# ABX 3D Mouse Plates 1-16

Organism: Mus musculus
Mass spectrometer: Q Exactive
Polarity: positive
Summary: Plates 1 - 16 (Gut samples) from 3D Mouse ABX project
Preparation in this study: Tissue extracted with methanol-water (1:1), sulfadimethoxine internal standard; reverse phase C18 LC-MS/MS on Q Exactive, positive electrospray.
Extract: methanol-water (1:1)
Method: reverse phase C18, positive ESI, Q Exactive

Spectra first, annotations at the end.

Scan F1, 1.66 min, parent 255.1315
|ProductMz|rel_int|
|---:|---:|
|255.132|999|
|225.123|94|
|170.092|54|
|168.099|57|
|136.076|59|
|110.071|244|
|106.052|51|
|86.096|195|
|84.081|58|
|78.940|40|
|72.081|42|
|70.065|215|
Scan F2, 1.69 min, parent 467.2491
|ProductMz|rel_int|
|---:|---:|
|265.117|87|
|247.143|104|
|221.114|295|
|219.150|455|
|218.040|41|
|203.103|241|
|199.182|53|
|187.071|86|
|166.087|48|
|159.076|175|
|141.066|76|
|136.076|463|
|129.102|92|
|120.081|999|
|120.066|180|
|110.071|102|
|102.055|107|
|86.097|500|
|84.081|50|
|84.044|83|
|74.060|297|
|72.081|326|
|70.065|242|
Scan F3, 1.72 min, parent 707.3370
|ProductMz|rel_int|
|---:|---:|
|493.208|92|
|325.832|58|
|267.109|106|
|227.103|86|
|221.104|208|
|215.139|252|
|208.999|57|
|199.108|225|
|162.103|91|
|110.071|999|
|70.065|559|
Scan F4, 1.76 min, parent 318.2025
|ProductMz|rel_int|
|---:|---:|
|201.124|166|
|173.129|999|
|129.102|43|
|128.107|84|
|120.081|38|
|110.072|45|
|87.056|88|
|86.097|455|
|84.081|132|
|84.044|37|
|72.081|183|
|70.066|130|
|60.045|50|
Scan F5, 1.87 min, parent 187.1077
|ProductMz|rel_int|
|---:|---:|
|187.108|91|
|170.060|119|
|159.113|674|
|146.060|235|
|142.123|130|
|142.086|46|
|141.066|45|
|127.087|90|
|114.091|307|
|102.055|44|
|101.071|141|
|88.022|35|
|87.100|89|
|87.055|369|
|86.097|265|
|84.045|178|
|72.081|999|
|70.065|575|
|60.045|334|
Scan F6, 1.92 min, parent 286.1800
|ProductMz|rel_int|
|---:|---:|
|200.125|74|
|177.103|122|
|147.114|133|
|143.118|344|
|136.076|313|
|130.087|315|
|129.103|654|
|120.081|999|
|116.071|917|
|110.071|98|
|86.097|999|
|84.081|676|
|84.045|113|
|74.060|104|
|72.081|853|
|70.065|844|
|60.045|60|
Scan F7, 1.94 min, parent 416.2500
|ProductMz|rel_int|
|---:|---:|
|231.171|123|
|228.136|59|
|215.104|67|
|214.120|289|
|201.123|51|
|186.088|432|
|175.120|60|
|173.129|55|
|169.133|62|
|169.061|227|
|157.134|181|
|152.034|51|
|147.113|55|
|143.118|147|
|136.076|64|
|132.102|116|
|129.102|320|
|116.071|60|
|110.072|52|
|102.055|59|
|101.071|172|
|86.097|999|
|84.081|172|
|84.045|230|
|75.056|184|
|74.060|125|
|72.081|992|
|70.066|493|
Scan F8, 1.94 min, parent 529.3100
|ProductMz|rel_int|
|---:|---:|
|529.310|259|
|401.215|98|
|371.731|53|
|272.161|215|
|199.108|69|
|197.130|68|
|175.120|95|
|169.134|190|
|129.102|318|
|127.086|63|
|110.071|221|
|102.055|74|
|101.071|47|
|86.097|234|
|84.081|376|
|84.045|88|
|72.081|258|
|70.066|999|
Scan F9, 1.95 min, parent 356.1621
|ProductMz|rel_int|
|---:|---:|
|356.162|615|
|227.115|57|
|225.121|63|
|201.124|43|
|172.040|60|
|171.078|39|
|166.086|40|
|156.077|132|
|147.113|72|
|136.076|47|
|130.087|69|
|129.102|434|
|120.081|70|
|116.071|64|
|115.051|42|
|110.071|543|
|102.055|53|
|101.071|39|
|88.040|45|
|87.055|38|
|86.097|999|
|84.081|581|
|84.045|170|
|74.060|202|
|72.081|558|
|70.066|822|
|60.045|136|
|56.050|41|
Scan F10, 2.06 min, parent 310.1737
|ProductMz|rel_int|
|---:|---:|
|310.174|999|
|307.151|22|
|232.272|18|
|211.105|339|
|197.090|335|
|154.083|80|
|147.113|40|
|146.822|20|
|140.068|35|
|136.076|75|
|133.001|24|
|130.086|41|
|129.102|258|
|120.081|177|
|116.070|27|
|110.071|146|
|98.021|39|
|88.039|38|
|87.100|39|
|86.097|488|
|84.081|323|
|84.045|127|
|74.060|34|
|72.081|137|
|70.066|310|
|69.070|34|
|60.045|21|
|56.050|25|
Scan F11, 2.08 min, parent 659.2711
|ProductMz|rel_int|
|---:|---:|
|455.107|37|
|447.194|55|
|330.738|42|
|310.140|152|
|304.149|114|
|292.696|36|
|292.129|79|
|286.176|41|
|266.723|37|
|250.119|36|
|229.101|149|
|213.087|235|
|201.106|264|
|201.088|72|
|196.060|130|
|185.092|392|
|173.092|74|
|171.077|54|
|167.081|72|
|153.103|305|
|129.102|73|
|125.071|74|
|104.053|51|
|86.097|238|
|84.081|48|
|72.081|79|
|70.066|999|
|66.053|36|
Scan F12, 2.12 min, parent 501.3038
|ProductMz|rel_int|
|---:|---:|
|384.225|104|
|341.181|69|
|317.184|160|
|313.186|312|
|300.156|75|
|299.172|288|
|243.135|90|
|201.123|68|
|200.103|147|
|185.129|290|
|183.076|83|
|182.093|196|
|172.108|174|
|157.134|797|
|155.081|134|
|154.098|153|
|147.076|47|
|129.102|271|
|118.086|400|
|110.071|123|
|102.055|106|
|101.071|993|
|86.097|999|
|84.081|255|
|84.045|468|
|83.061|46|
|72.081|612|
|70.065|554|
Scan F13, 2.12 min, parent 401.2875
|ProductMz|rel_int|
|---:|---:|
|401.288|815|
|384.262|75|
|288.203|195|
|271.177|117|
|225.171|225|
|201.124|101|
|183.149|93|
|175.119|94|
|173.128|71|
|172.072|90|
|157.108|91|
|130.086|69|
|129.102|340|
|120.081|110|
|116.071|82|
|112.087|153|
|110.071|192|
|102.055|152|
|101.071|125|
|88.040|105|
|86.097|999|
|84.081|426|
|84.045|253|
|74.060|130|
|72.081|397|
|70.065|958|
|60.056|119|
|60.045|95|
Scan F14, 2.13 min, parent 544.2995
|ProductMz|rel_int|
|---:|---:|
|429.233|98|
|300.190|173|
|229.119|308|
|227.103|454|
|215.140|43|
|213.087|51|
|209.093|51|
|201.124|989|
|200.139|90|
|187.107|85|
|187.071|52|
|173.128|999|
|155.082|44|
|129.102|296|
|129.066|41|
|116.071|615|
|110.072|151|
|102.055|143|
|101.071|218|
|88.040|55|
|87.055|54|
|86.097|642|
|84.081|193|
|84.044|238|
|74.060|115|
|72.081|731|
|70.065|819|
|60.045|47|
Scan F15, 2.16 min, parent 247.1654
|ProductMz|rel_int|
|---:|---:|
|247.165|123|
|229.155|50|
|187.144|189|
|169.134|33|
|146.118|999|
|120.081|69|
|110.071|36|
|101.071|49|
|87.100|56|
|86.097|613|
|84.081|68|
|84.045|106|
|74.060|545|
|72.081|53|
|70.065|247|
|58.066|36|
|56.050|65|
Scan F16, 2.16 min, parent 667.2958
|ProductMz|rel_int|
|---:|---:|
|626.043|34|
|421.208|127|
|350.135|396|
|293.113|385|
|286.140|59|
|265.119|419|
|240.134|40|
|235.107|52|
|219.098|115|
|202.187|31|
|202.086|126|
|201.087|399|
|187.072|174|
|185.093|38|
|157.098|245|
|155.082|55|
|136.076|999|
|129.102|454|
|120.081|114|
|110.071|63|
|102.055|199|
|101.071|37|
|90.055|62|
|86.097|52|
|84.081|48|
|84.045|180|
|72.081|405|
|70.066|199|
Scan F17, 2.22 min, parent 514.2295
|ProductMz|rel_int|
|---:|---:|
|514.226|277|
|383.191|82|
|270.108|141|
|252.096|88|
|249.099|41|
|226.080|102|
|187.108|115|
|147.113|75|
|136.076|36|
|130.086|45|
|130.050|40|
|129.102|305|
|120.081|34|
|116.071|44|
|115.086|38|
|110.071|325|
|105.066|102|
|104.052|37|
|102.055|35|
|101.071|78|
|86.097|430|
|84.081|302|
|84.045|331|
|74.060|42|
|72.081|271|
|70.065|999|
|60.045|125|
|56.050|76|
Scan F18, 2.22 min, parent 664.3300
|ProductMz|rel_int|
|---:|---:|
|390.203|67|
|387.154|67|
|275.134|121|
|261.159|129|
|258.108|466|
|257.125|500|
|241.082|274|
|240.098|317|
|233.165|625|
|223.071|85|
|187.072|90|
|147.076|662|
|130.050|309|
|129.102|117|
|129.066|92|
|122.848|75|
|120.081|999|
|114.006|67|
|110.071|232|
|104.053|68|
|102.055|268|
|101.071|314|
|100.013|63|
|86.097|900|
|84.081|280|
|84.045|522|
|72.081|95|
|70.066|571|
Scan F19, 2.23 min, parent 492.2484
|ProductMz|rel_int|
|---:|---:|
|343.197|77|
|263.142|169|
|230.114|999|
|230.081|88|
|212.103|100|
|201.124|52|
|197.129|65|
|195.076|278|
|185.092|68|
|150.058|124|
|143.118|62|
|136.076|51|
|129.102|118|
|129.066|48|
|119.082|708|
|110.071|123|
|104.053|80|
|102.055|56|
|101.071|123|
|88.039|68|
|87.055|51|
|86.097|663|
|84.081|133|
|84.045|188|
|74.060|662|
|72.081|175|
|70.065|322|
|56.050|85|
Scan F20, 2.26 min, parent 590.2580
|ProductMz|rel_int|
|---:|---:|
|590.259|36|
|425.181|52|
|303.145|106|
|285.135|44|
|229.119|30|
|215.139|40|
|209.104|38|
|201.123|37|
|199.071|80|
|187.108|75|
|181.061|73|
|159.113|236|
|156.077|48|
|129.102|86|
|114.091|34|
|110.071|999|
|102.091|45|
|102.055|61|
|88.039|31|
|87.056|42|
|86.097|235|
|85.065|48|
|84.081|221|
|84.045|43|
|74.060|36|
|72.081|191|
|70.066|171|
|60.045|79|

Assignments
F1 (255.1315): Likely formula C10H20N2O4 ([M+Na]+, ion C10H20N2NaO4+). Another ion of the same compound would help confirm this.
Fragment ions: 70.065 = C4H8N+; 72.081 = C4H10N+; 84.081 = C5H10N+; 86.096 = C5H12N+; 106.052 = C6H6N2+•; 136.076 = C8H10NO+; 168.099 = C7H15NNaO2+ (loss of C3H5NO2); 255.132 = C10H20N2NaO4+ precursor
F2 (467.2491): Likely formula C22H34N4O7 ([M+H]+, ion C22H35N4O7+). Likely class: Polypeptides.
Candidates for C22H34N4O7 [M+H]+, with the chance of each: CC(C)C(NC(=O)C(N)Cc1ccccc1)C(=O)NC(C(=O)NC(C(=O)O)C(C)O)C(C)O (in silico) (11%); CC(C)C(N)C(=O)NC(Cc1ccccc1)C(=O)NC(C(=O)NC(C(=O)O)C(C)O)C(C)O (in silico) (6%); not listed (83%)
Fragment ions: 70.065 = C4H8N+; 72.081 = C4H10N+; 74.060 = C3H8NO+; 84.044 = C4H6NO+; 84.081 = C5H10N+; 86.097 = C5H12N+; 102.055 = C4H8NO2+; 110.071 = C5H8N3+; 120.066 = C4H10NO3+; 120.081 = C8H10N+; 129.102 = C6H13N2O+; 136.076 = C8H10NO+; 141.066 = C6H9N2O2+; 159.076 = C6H11N2O3+; 166.087 = C9H12NO2+; 187.071 = C7H11N2O4+; 203.103 = C8H15N2O4+; 219.150 = C13H19N2O+; 221.114 = C8H17N2O5+; 247.143 = C14H19N2O2+; 265.117 = C13H17N2O4+
F3 (707.3370): Likely formula C31H46N8O11 ([M+H]+, ion C31H47N8O11+). Estimated probability 0.94.
Candidates for C31H46N8O11 [M+H]+, with the chance of each: CC(C)C(NC(=O)C1CCCN1C(=O)C(Cc1cnc[nH]1)NC(=O)C(CCC(=O)O)NC(=O)C(CCC(=O)O)NC(=O)C1CCCN1)C(=O)O (in silico) (19%); not listed (81%)
Fragment ions: 70.065 = C4H8N+; 110.071 = C5H8N3+; 162.103 = C9H12N3+; 199.108 = C9H15N2O3+; 215.139 = C10H19N2O3+; 221.104 = C10H13N4O2+; 227.103 = C10H15N2O4+; 267.109 = C11H15N4O4+; 493.208 = C25H33O10+
F4 (318.2025): Likely formula C14H27N3O5 ([M+H]+, ion C14H28N3O5+). Estimated probability 0.97.
Candidates for C14H27N3O5 [M+H]+, with the chance of each: Ser-Ile-Val, CCC(C)C(NC(=O)C(N)CO)C(=O)NC(C(=O)O)C(C)C (35%); Ser-Leu-Val, CC(C)CC(NC(=O)C(N)CO)C(=O)NC(C(=O)O)C(C)C (11%); not listed (54%)
Fragment ions: 60.045 = C2H6NO+; 70.066 = C4H8N+; 72.081 = C4H10N+; 84.081 = C5H10N+; 86.097 = C5H12N+; 87.056 = C3H7N2O+; 110.072 = C5H8N3+; 128.107 = C7H14NO+; 129.102 = C6H13N2O+; 173.129 = C8H17N2O2+; 201.124 = C9H17N2O3+
F5 (187.1077): Composition C8H15N2O3+; not identified further. Estimated probability 0.98.
Candidates for C8H14N2O3 [M+H]+, with the chance of each: 3-(hydroxymethyl)-6-propan-2-ylpiperazine-2,5-dione, CC(C)C1NC(=O)C(CO)NC1=O (26%); not listed (74%)
Fragment ions: 60.045 = C2H6NO+; 70.065 = C4H8N+; 72.081 = C4H10N+; 84.045 = C4H6NO+; 86.097 = C5H12N+; 87.055 = C3H7N2O+; 101.071 = C4H9N2O+ (loss of C4H6O2); 102.055 = C4H8NO2+ (loss of C4H7NO); 114.091 = C6H12NO+ (loss of C2H3NO2); 127.087 = C6H11N2O+ (loss of C2H4O2); 141.066 = C6H9N2O2+ (loss of C2H6O); 142.086 = C7H12NO2+ (loss of CH3NO); 159.113 = C7H15N2O2+ (loss of CO); 187.108 = C8H15N2O3+ precursor
F6 (286.1800): C18H24NO2+ fits the precursor and fragments; [M+H]+ of C18H23NO2. Structure not assigned.
Fragment ions: 60.045 = C2H6NO+; 70.065 = C4H8N+; 72.081 = C4H10N+; 74.060 = C3H8NO+; 84.045 = C4H6NO+; 84.081 = C5H10N+; 86.097 = C5H12N+; 116.071 = C5H10NO2+; 120.081 = C8H10N+; 130.087 = C6H12NO2+; 136.076 = C8H10NO+
F7 (416.2500): Likely formula C18H33N5O6 ([M+H]+, ion C18H34N5O6+).
Fragment ions: 70.066 = C4H8N+; 72.081 = C4H10N+; 74.060 = C3H8NO+; 75.056 = C2H7N2O+; 84.045 = C4H6NO+; 84.081 = C5H10N+; 86.097 = C5H12N+; 101.071 = C4H9N2O+; 102.055 = C4H8NO2+; 110.072 = C5H8N3+; 116.071 = C5H10NO2+; 129.102 = C6H13N2O+; 132.102 = C6H14NO2+; 136.076 = C8H10NO+; 143.118 = C7H15N2O+; 147.113 = C6H15N2O2+; 152.034 = C7H6NO3+; 157.134 = C8H17N2O+; 169.061 = C7H9N2O3+; 169.133 = C9H17N2O+; 173.129 = C8H17N2O2+; 175.120 = C6H15N4O2+; 186.088 = C7H12N3O3+; 201.123 = C9H17N2O3+; 214.120 = C9H16N3O3+; 215.104 = C9H15N2O4+; 231.171 = C11H23N2O3+
F8 (529.3100): Likely formula C22H40N8O7 ([M+H]+, ion C22H41N8O7+). Estimated probability 0.90.
Candidates for C22H40N8O7 [M+H]+, with the chance of each: N=C(N)NCCCC(NC(=O)C(CCC(=O)O)NC(=O)C1CCCN1)C(=O)NC(CCCCN)C(=O)O (in silico) (7%); N=C(N)NCCCC(N)C(=O)N1CCCC1C(=O)NC(CCC(=O)O)C(=O)NC(CCCCN)C(=O)O (in silico) (3%); N=C(N)NCCCC(NC(=O)C(CCC(=O)O)NC(=O)C1CCCN1C(=O)C(N)CCCCN)C(=O)O (in silico) (3%); not listed (87%)
Fragment ions: 70.066 = C4H8N+; 72.081 = C4H10N+; 84.045 = C4H6NO+; 84.081 = C5H10N+; 86.097 = C5H12N+; 101.071 = C4H9N2O+; 102.055 = C4H8NO2+; 110.071 = C5H8N3+; 127.086 = C6H11N2O+; 129.102 = C6H13N2O+; 169.134 = C9H17N2O+; 197.130 = C10H17N2O2+; 199.108 = C9H15N2O3+; 272.161 = C12H22N3O4+; 401.215 = C16H29N6O6+; 529.310 = C22H41N8O7+ precursor
F9 (356.1621): Likely formula C14H27N3O4S ([M+Na]+, ion C14H27N3NaO4S+).
Candidates for C14H27N3O4S [M+Na]+, with the chance of each: Ala-Ile-Met, CCC(C)C(NC(=O)C(C)N)C(=O)NC(CCSC)C(=O)O (10%); Ala-Leu-Met, CSCCC(NC(=O)C(CC(C)C)NC(=O)C(C)N)C(=O)O (5%); not listed (85%)
Fragment ions: 56.050 = C3H6N+; 60.045 = C2H6NO+; 70.066 = C4H8N+; 72.081 = C4H10N+; 74.060 = C3H8NO+; 84.045 = C4H6NO+; 84.081 = C5H10N+; 86.097 = C5H12N+; 88.040 = C3H6NO2+; 102.055 = C4H8NO2+; 110.071 = C5H8N3+; 116.071 = C5H10NO2+; 120.081 = C8H10N+; 129.102 = C6H13N2O+; 130.087 = C6H12NO2+; 136.076 = C8H10NO+; 147.113 = C6H15N2O2+; 156.077 = C6H10N3O2+; 166.086 = C9H12NO2+; 201.124 = C9H17N2O3+; 225.121 = C9H18N2NaO3+; 356.162 = C14H27N3NaO4S+ precursor
F10 (310.1737): Likely formula C13H25N3O4 ([M+Na]+, ion C13H25N3NaO4+).
Candidates for C13H25N3O4 [M+Na]+, with the chance of each: Ile-Gly-Val, CCC(C)C(N)C(=O)NCC(=O)NC(C(=O)O)C(C)C (13%); not listed (87%)
Fragment ions: 56.050 = C3H6N+; 60.045 = C2H6NO+; 69.070 = C5H9+; 70.066 = C4H8N+; 72.081 = C4H10N+; 74.060 = C3H8NO+; 84.045 = C4H6NO+; 84.081 = C5H10N+; 86.097 = C5H12N+; 88.039 = C3H6NO2+; 98.021 = C2H5NNaO2+; 110.071 = C5H8N3+; 116.070 = C5H10NO2+; 120.081 = C8H10N+; 129.102 = C6H13N2O+; 130.086 = C6H12NO2+; 136.076 = C8H10NO+; 140.068 = C5H11NNaO2+; 147.113 = C6H15N2O2+; 197.090 = C7H14N2NaO3+; 211.105 = C8H16N2NaO3+ (loss of C5H9NO); 310.174 = C13H25N3NaO4+ precursor
F11 (659.2711): Likely formula C27H42N6O11S ([M+H]+, ion C27H43N6O11S+). Likely class: Polypeptides.
Candidates for C27H42N6O11S [M+H]+, with the chance of each: CSCCC(NC(=O)C1CCCN1C(=O)C(CC(=O)O)NC(=O)C1CCCN1)C(=O)NC(CCC(=O)O)C(=O)NC(C)C(=O)O (in silico) (5%); CSCCC(NC(=O)C1CCCN1C(=O)C1CCCN1C(=O)C(N)CC(=O)O)C(=O)NC(CCC(=O)O)C(=O)NC(C)C(=O)O (in silico) (5%); not listed (90%)
Fragment ions: 70.066 = C4H8N+; 72.081 = C4H10N+; 84.081 = C5H10N+; 86.097 = C5H12N+; 104.053 = C4H10NS+; 125.071 = C6H9N2O+; 129.102 = C6H13N2O+; 153.103 = C8H13N2O+; 167.081 = C8H11N2O2+; 171.077 = C7H11N2O3+; 173.092 = C7H13N2O3+; 185.092 = C8H13N2O3+; 196.060 = C9H10NO4+; 201.088 = C9H9N6+; 201.106 = C9H17N2OS+; 213.087 = C9H13N2O4+; 286.176 = C13H24N3O4+; 292.129 = C14H18N3O4+; 310.140 = C14H20N3O5+; 447.194 = C23H31N2O5S+
F12 (501.3038): Likely formula C22H40N6O7 ([M+H]+, ion C22H41N6O7+).
Candidates for C22H40N6O7 [M+H]+, with the chance of each: CCC(C)C(NC(=O)C(C)N)C(=O)NC(CCC(N)=O)C(=O)NC(C)C(=O)NC(C(=O)O)C(C)C (16%); CC(C)CC(NC(=O)C(C)N)C(=O)NC(CCC(N)=O)C(=O)NC(C)C(=O)NC(C(=O)O)C(C)C (in silico) (6%); not listed (78%)
Fragment ions: 70.065 = C4H8N+; 72.081 = C4H10N+; 83.061 = C4H7N2+; 84.045 = C4H6NO+; 84.081 = C5H10N+; 86.097 = C5H12N+; 101.071 = C4H9N2O+; 102.055 = C4H8NO2+; 110.071 = C5H8N3+; 118.086 = C5H12NO2+; 129.102 = C6H13N2O+; 147.076 = C5H11N2O3+; 154.098 = C7H12N3O+; 155.081 = C7H11N2O2+; 157.134 = C8H17N2O+; 172.108 = C7H14N3O2+; 182.093 = C8H12N3O2+; 183.076 = C8H11N2O3+; 185.129 = C9H17N2O2+; 200.103 = C8H14N3O3+; 201.123 = C9H17N2O3+; 243.135 = C12H15N6+; 299.172 = C13H23N4O4+; 300.156 = C13H22N3O5+; 313.186 = C14H25N4O4+; 341.181 = C15H25N4O5+; 384.225 = C17H30N5O5+
F13 (401.2875): isoleucylleucylarginine, CCC(C)C(N)C(=O)NC(CC(C)C)C(=O)NC(CCCN=C(N)N)C(=O)O or a close isomer (C18H36N6O4, [M+H]+).
Fragment ions: 60.045 = C2H6NO+; 70.065 = C4H8N+; 72.081 = C4H10N+; 74.060 = C3H8NO+; 84.045 = C4H6NO+; 84.081 = C5H10N+; 86.097 = C5H12N+; 88.040 = C3H6NO2+; 101.071 = C4H9N2O+; 102.055 = C4H8NO2+; 110.071 = C5H8N3+; 112.087 = C5H10N3+; 116.071 = C5H10NO2+; 120.081 = C8H10N+; 129.102 = C6H13N2O+; 130.086 = C6H12NO2+; 157.108 = C6H13N4O+; 172.072 = C6H10N3O3+; 173.128 = C8H17N2O2+; 175.119 = C6H15N4O2+; 183.149 = C10H19N2O+; 201.124 = C9H17N2O3+; 225.171 = C11H21N4O+; 271.177 = C12H23N4O3+; 288.203 = C12H26N5O3+; 384.262 = C18H34N5O4+ (loss of NH3); 401.288 = C18H37N6O4+ precursor
F14 (544.2995): Likely formula C24H41N5O9 ([M+H]+, ion C24H42N5O9+).
Fragment ions: 60.045 = C2H6NO+; 70.065 = C4H8N+; 72.081 = C4H10N+; 74.060 = C3H8NO+; 84.044 = C4H6NO+; 84.081 = C5H10N+; 86.097 = C5H12N+; 87.055 = C3H7N2O+; 88.040 = C3H6NO2+; 101.071 = C4H9N2O+; 102.055 = C4H8NO2+; 110.072 = C5H8N3+; 116.071 = C5H10NO2+; 129.066 = C5H9N2O2+; 129.102 = C6H13N2O+; 155.082 = C7H11N2O2+; 173.128 = C8H17N2O2+; 187.071 = C7H11N2O4+; 187.107 = C8H15N2O3+; 200.139 = C9H18N3O2+; 201.124 = C9H17N2O3+; 209.093 = C10H13N2O3+; 213.087 = C9H13N2O4+; 215.140 = C10H19N2O3+; 227.103 = C10H15N2O4+; 229.119 = C10H17N2O4+
F15 (247.1654): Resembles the [M+H]+ spectrum of Thr-Ile (CCC(C)C(NC(=O)C(N)C(C)O)C(=O)O, m/z 233.1496); the precursor differs by +CH2. 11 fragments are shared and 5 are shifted. Formula C11H22N2O4, [M+H]+. Most simply one more CH2 (methylated form or homolog), position undetermined. The formula is firmer than the structure.
Fragment ions: 56.050 = C3H6N+; 58.066 = C3H8N+; 70.065 = C4H8N+; 72.081 = C4H10N+; 74.060 = C3H8NO+; 84.045 = C4H6NO+; 84.081 = C5H10N+; 86.097 = C5H12N+; 101.071 = C4H9N2O+; 120.081 = C8H10N+; 146.118 = C7H16NO2+; 169.134 = C9H17N2O+ (loss of C2H6O3); 187.144 = C9H19N2O2+ (loss of C2H4O2); 229.155 = C11H21N2O3+ (loss of H2O); 247.165 = C11H23N2O4+ precursor
F16 (667.2958): Likely formula C29H42N6O12 ([M+H]+, ion C29H43N6O12+). Likely class: Polypeptides.
Candidates for C29H42N6O12 [M+H]+, with the chance of each: CC(NC(=O)C(CCC(=O)O)NC(=O)C(NC(=O)CNC(=O)C(CCC(=O)O)NC(=O)C(N)Cc1ccc(O)cc1)C(C)C)C(=O)O (in silico) (18%); not listed (82%)
Fragment ions: 70.066 = C4H8N+; 72.081 = C4H10N+; 84.045 = C4H6NO+; 84.081 = C5H10N+; 86.097 = C5H12N+; 90.055 = C3H8NO2+; 102.055 = C4H8NO2+; 110.071 = C5H8N3+; 120.081 = C8H10N+; 129.102 = C6H13N2O+; 136.076 = C8H10NO+; 155.082 = C7H11N2O2+; 157.098 = C7H13N2O2+; 187.072 = C7H11N2O4+; 201.087 = C8H13N2O4+; 202.086 = C12H12NO2+; 219.098 = C8H15N2O5+; 235.107 = C12H15N2O3+; 286.140 = C12H20N3O5+; 293.113 = C14H17N2O5+; 350.135 = C16H20N3O6+
F17 (514.2295): Likely formula C20H37N5O7S ([M+Na]+, ion C20H37N5NaO7S+). Another ion of the same compound would help confirm this.
Fragment ions: 56.050 = C3H6N+; 60.045 = C2H6NO+; 70.065 = C4H8N+; 72.081 = C4H10N+; 74.060 = C3H8NO+; 84.045 = C4H6NO+; 84.081 = C5H10N+; 86.097 = C5H12N+; 101.071 = C4H9N2O+; 105.066 = C3H9N2O2+; 110.071 = C5H8N3+; 116.071 = C5H10NO2+; 129.102 = C6H13N2O+; 130.050 = C5H8NO3+; 130.086 = C6H12NO2+; 147.113 = C6H15N2O2+; 187.108 = C8H15N2O3+; 226.080 = C7H13N3NaO4+; 252.096 = C9H15N3NaO4+; 270.108 = C11H16N3O5+; 514.226 = C20H37N5NaO7S+ precursor
F18 (664.3300): Likely formula C30H45N7O10 ([M+H]+, ion C30H46N7O10+). Estimated probability 0.93.
Candidates for C30H45N7O10 [M+H]+, with the chance of each: CCC(C)C(NC(=O)C(N)Cc1ccccc1)C(=O)NC(CCC(=O)O)C(=O)NC(CCC(N)=O)C(=O)NC(CCC(N)=O)C(=O)O (in silico) (11%); CC(C)CC(NC(=O)C(N)Cc1ccccc1)C(=O)NC(CCC(=O)O)C(=O)NC(CCC(N)=O)C(=O)NC(CCC(N)=O)C(=O)O (in silico) (9%); not listed (80%)
Fragment ions: 70.066 = C4H8N+; 72.081 = C4H10N+; 84.045 = C4H6NO+; 84.081 = C5H10N+; 86.097 = C5H12N+; 101.071 = C4H9N2O+; 102.055 = C4H8NO2+; 110.071 = C5H8N3+; 120.081 = C8H10N+; 129.066 = C5H9N2O2+; 129.102 = C6H13N2O+; 130.050 = C5H8NO3+; 147.076 = C5H11N2O3+; 187.072 = C7H11N2O4+; 233.165 = C14H21N2O+; 240.098 = C10H14N3O4+; 241.082 = C10H13N2O5+; 257.125 = C10H17N4O4+; 258.108 = C10H16N3O5+; 275.134 = C10H19N4O5+; 390.203 = C20H28N3O5+
F19 (492.2484): Likely formula C20H37N5O7S ([M+H]+, ion C20H38N5O7S+).
Candidates for C20H37N5O7S [M+H]+, with the chance of each: CSCCC(NC(=O)C(CC(C)C)NC(=O)C(CCC(N)=O)NC(=O)C(N)C(C)O)C(=O)O (in silico) (11%); CCC(C)C(NC(=O)C(CCC(N)=O)NC(=O)C(N)C(C)O)C(=O)NC(CCSC)C(=O)O (in silico) (7%); not listed (82%)
Fragment ions: 56.050 = C3H6N+; 70.065 = C4H8N+; 72.081 = C4H10N+; 74.060 = C3H8NO+; 84.045 = C4H6NO+; 84.081 = C5H10N+; 86.097 = C5H12N+; 87.055 = C3H7N2O+; 88.039 = C3H6NO2+; 101.071 = C4H9N2O+; 102.055 = C4H8NO2+; 104.053 = C4H10NS+; 110.071 = C5H8N3+; 119.082 = C4H11N2O2+; 129.066 = C5H9N2O2+; 129.102 = C6H13N2O+; 136.076 = C8H10NO+; 143.118 = C7H15N2O+; 150.058 = C5H12NO2S+; 185.092 = C8H13N2O3+; 195.076 = C9H11N2O3+; 197.129 = C10H17N2O2+; 201.124 = C9H17N2O3+; 212.103 = C9H14N3O3+; 230.114 = C9H16N3O4+; 343.197 = C15H27N4O5+
F20 (590.2580): Likely formula C26H35N7O9 ([M+H]+, ion C26H36N7O9+). Likely class: Polypeptides.
Candidates for C26H35N7O9 [M+H]+, with the chance of each: CC(NC(=O)C(NC(=O)C(N)CC(=O)O)C(C)O)C(=O)NC(Cc1cnc[nH]1)C(=O)NC(Cc1ccccc1)C(=O)O (in silico) (4%); CC(NC(=O)C(CCC(=O)O)NC(=O)C(N)CO)C(=O)NC(Cc1cnc[nH]1)C(=O)NC(Cc1ccccc1)C(=O)O (in silico) (3%); CC(NC(=O)C(CO)NC(=O)C(N)CCC(=O)O)C(=O)NC(Cc1cnc[nH]1)C(=O)NC(Cc1ccccc1)C(=O)O (in silico) (3%); not listed (90%)
Fragment ions: 60.045 = C2H6NO+; 70.066 = C4H8N+; 72.081 = C4H10N+; 84.045 = C4H6NO+; 84.081 = C5H10N+; 85.065 = C5H9O+; 86.097 = C5H12N+; 87.056 = C3H7N2O+; 102.055 = C4H8NO2+; 102.091 = C5H12NO+; 110.071 = C5H8N3+; 129.102 = C6H13N2O+; 156.077 = C6H10N3O2+; 159.113 = C7H15N2O2+; 181.061 = C8H9N2O3+; 187.108 = C8H15N2O3+; 199.071 = C8H11N2O4+; 215.139 = C10H19N2O3+; 590.259 = C26H36N7O9+ precursor
